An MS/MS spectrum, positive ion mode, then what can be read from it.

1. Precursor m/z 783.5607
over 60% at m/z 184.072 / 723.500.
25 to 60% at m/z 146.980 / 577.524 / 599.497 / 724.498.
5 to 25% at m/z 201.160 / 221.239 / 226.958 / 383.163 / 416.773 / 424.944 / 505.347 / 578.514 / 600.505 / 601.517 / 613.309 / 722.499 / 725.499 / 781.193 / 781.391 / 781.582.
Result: Best formula C41H81N2O8P as [M+Na]+; not identified further. RT 7.2 min.

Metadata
Species: Homo sapiens
Mass spectrometer: maXis
Study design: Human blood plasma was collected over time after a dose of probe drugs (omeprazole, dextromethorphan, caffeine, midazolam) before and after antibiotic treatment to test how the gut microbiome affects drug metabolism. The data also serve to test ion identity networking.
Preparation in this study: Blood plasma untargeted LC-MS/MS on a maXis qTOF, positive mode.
Sample metadata: time: 480 min after dosing; treatment: probe drugs (omeprazole, dextromethorphan, caffeine, midazolam); clinical group: before antibiotics; material: blood plasma; method: LC-MS/MS positive mode maXis
Study: INN - Drug Metabolism Blood
